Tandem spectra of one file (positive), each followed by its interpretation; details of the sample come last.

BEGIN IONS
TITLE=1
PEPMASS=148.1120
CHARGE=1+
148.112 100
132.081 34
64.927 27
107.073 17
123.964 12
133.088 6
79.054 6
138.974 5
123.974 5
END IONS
Ion formula C10H14N+; adduct and structure open. Confidence 0.94. Elutes at 1.3 min. Collision energy 53.
Structure candidates for C10H13N [M+H]+, most likely first: N-methyl-1,2,3,4-tetrahydroquinoline, CN1CCCc2ccccc21: 0.10; 4-methyl-5,6,7,8-tetrahydroquinoline, Cc1ccnc2c1CCCC2: 0.08; Actinidine, Cc1cncc2c1CCC2C: 0.07; 4-ethenyl-N,N-dimethylaniline, C=Cc1ccc(N(C)C)cc1: 0.03; something else: 0.72

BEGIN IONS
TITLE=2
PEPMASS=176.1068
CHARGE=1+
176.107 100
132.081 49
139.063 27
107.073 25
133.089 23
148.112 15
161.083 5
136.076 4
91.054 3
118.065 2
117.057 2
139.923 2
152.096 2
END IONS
Ion formula C11H14NO+; adduct and structure open. Confidence 0.99. Elutes at 1.2 min. Collision energy 53.

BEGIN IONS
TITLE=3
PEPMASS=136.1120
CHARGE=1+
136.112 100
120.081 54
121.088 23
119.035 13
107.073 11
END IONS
Ion formula C9H14N+; adduct and structure open. Confidence 1.00. Elutes at 1.3 min. Collision energy 53.

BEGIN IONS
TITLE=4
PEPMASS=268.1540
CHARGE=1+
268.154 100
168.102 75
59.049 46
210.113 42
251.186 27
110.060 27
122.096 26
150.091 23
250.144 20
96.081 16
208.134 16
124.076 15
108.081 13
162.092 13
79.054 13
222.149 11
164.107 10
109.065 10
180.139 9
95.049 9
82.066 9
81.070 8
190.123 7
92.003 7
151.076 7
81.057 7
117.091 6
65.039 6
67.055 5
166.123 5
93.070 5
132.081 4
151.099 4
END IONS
Ion formula C14H22NO4+; adduct and structure open. Confidence 0.99. Elutes at 1.0 min. Collision energy 53.

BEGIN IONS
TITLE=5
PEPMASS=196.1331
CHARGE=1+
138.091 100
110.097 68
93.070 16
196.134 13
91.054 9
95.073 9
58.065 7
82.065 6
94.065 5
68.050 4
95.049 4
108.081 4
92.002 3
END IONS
Ion formula C11H18NO2+; adduct and structure open. Confidence 0.96. Elutes at 1.3 min. Collision energy 53.

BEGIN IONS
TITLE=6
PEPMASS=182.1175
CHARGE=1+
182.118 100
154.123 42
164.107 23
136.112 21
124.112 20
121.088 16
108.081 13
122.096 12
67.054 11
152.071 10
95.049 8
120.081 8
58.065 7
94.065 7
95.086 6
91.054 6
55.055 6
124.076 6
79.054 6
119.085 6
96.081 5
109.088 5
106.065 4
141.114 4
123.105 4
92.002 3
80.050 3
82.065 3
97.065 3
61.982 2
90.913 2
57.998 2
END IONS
Ion formula C10H16NO2+; adduct and structure open. Confidence 0.98. Elutes at 1.3 min. Collision energy 53.

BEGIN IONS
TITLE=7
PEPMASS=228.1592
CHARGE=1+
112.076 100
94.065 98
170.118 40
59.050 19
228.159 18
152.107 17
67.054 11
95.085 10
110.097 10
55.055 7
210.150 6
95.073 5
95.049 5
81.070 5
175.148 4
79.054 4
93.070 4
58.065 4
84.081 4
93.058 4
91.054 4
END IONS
Ion C12H22NO3+, likely [M+H]+ of C12H21NO3; structure open. Confidence 0.74. Elutes at 1.3 min. Collision energy 53.

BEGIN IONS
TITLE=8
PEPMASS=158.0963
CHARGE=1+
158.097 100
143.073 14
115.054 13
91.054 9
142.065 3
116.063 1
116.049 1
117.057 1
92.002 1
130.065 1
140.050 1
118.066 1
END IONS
Ion C11H12N+, likely [M+H]+ of C11H11N; structure open. Confidence 0.75. Elutes at 1.3 min. Collision energy 53.

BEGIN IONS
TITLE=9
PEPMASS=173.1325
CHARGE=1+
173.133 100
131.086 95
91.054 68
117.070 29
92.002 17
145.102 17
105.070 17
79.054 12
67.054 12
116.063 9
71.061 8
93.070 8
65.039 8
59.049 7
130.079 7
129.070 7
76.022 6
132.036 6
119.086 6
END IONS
Ion formula C13H17+; adduct and structure open. Confidence 0.99. Elutes at 0.9 min. Collision energy 53.

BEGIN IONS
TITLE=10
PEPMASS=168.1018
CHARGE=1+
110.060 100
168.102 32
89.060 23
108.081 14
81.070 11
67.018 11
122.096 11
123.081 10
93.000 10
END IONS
Ion formula C9H14NO2+; adduct and structure open. Confidence 0.98. Elutes at 1.4 min. Collision energy 53.

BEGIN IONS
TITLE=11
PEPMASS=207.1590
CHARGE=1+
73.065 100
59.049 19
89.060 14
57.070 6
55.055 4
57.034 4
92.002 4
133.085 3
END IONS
Ion formula C10H23O4+; adduct and structure open. Likely class: Organooxygen compounds. Confidence 1.00. Elutes at 1.0 min. Collision energy 53.

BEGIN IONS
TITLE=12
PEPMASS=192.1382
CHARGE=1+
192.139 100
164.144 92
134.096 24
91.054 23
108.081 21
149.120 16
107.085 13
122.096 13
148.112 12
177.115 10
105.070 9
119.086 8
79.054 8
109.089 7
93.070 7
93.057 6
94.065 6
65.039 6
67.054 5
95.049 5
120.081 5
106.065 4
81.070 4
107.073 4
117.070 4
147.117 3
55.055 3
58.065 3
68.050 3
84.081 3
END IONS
Ion C12H18NO+, likely [M+H]+ of C12H17NO; structure open. Confidence 0.80. Elutes at 1.1 min. Collision energy 53.

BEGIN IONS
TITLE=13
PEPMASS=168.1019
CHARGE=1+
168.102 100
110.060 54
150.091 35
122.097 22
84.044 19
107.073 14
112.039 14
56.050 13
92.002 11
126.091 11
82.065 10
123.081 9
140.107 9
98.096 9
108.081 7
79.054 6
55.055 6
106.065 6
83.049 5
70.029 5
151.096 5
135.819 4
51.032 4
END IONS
Ion formula C9H14NO2+; adduct and structure open. Confidence 0.99. Elutes at 1.0 min. Collision energy 53.

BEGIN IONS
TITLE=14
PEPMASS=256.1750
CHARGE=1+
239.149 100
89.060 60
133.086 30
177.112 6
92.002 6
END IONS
[M+NH4]+ of C10H22O6: pentaethylene glycol, OCCOCCOCCOCCOCCO. Likely class: Organooxygen compounds. Confidence 0.90. Elutes at 1.0 min. Collision energy 53.
Structure candidates for C10H22O6 [M+NH4]+, most likely first: pentaethylene glycol, OCCOCCOCCOCCOCCO: 0.90; something else: 0.10

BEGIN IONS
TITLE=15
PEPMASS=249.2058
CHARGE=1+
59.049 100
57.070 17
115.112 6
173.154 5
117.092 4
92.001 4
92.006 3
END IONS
Ion C13H29O4+, likely [M+H]+ of C13H28O4; structure open. Likely class: Organooxygen compounds. Confidence 0.99. Elutes at 0.9 min. Collision energy 53.
Structure candidates for C13H28O4 [M+H]+, most likely first: Tri(propylene glycol) butyl ether, CCCCOCC(C)OCC(C)OCC(C)O: 0.11; 2-[2-(2-butoxypropoxy)propoxy]propan-1-ol, CCCCOC(C)COC(C)COC(C)CO: 0.04; 3-[3-(3-butoxypropoxy)propoxy]propan-1-ol, CCCCOCCCOCCCOCCCO: 0.03; something else: 0.82

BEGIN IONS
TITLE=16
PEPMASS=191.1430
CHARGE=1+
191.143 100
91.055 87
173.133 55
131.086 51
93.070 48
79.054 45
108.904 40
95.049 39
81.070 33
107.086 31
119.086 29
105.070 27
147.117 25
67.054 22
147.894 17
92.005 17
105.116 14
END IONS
Ion formula C13H19O+; adduct and structure open. Confidence 1.00. Elutes at 0.9 min. Collision energy 53.

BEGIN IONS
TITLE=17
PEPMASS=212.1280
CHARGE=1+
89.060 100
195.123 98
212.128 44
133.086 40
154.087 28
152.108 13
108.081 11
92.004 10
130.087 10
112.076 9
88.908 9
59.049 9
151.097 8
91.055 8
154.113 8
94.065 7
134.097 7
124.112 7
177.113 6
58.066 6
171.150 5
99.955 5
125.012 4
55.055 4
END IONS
Ion formula C11H18NO3+; adduct and structure open. Confidence 0.97. Elutes at 1.0 min. Collision energy 53.

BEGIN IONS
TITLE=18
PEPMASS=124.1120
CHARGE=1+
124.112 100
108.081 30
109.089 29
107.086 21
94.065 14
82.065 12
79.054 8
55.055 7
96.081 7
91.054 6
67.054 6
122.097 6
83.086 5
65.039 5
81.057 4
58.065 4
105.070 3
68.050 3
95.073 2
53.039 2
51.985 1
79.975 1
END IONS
Ion formula C8H14N+; adduct and structure open. Confidence 1.00. Elutes at 1.2 min. Collision energy 53.

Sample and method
MS platform: Thermo Q Exactive Orbitrap
Run type: blank
Dataset: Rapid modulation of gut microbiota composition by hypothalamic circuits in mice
